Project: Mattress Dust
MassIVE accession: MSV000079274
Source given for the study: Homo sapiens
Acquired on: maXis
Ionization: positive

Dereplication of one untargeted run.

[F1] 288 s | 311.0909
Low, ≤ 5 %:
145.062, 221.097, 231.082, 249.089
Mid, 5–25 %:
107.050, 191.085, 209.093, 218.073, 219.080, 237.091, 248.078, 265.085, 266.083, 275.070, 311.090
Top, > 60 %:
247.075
C18H15O5+; most likely C18H14O5 as [M+H]+. No structure assigned.
Peak formulas, by exact mass: m/z 107.050 C7H7O+ | m/z 191.085 C15H11+ | m/z 219.080 C16H11O+ (C2H4O4 lost) | m/z 221.097 C16H13O+ (C2H2O4 lost) | m/z 231.082 C17H11O+ (CH4O4 lost) | m/z 237.091 C16H13O2+ (C2H2O3 lost) | m/z 247.075 C17H11O2+ (CH2O2 + H2O lost) | m/z 249.089 C17H13O2+ (CH2O3 lost) | m/z 265.085 C17H13O3+ (CH2O2 lost) | m/z 275.070 C18H11O3+ (2 H2O lost) | m/z 311.090 C18H15O5+ precursor

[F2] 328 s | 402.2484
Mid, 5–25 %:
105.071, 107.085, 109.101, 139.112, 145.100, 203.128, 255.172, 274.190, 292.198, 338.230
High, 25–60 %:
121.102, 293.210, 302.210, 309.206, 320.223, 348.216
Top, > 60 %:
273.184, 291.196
C20H36NO7+; most likely C20H35NO7 as [M+H]+. No structure assigned.
Ranked candidates for C20H35NO7 [M+H]+: CCC(O)C=CC1OC(C(O)CCCCCCCC(=O)NCC(=O)O)CC1O (in silico) (0.08) | CCC(O)C=CC(O)C1CC(O)C(CCCCCCCC(=O)NCC(=O)O)O1 (in silico) (0.03) | something else (0.89)
Peak formulas, by exact mass: m/z 105.071 C8H9+ | m/z 107.085 C8H11+ | m/z 109.101 C8H13+ | m/z 121.102 C9H13+ | m/z 139.112 C9H15O+ | m/z 145.100 C11H13+ | m/z 203.128 C10H19O4+ | m/z 255.172 C18H23O+ | m/z 273.184 C18H25O2+ | m/z 291.196 C18H27O3+ | m/z 293.210 C18H29O3+ | m/z 302.210 C19H28NO2+ | m/z 309.206 C18H29O4+ (C2H7NO3 lost) | m/z 320.223 C19H30NO3+ (CH6O4 lost) | m/z 338.230 C19H32NO4+ (CH2O2 + H2O lost) | m/z 348.216 C20H30NO4+ (3 H2O lost)

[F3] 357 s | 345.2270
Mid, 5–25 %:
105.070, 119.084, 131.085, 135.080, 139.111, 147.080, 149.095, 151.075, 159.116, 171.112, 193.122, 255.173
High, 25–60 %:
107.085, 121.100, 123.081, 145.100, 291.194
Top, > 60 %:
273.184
C18H33O6+; most likely C18H32O6 as [M+H]+. No structure assigned.
Peak formulas, by exact mass: m/z 105.070 C8H9+ | m/z 107.085 C8H11+ | m/z 119.084 C9H11+ | m/z 121.100 C9H13+ | m/z 123.081 C8H11O+ | m/z 131.085 C10H11+ | m/z 135.080 C9H11O+ | m/z 139.111 C9H15O+ | m/z 145.100 C11H13+ | m/z 147.080 C10H11O+ | m/z 149.095 C10H13O+ | m/z 151.075 C9H11O2+ | m/z 159.116 C12H15+ | m/z 255.173 C18H23O+ (H10O5 lost) | m/z 273.184 C18H25O2+ (H8O4 lost) | m/z 291.194 C18H27O3+ (3 H2O lost)

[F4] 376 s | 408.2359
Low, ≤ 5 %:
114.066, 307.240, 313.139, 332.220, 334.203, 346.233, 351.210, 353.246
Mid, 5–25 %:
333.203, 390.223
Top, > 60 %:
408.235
C20H35NNaO6+; most likely C20H35NO6 as [M+Na]+. No structure assigned.
Peak formulas, by exact mass: m/z 333.203 C18H30NaO4+ (C2H5NO2 lost) | m/z 346.233 C19H33NNaO3+ (CH2O3 lost) | m/z 351.210 C18H32NaO5+ (C2H3NO lost) | m/z 390.223 C20H33NNaO5+ (H2O lost) | m/z 408.235 C20H35NNaO6+ precursor

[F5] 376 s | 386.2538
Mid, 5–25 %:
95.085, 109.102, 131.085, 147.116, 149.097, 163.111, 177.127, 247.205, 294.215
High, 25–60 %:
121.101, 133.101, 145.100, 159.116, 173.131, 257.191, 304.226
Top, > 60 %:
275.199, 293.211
C20H36NO6+; most likely C20H35NO6 as [M+H]+. No structure assigned.
Peak formulas, by exact mass: m/z 95.085 C7H11+ | m/z 109.102 C8H13+ | m/z 121.101 C9H13+ | m/z 131.085 C10H11+ | m/z 133.101 C10H13+ | m/z 145.100 C11H13+ | m/z 147.116 C11H15+ | m/z 149.097 C10H13O+ | m/z 159.116 C12H15+ | m/z 163.111 C11H15O+ | m/z 173.131 C13H17+ | m/z 177.127 C12H17O+ | m/z 247.205 C17H27O+ | m/z 257.191 C18H25O+ | m/z 275.199 C18H27O2+ | m/z 293.211 C18H29O3+ (C2H7NO3 lost) | m/z 304.226 C19H30NO2+ (CH6O4 lost)
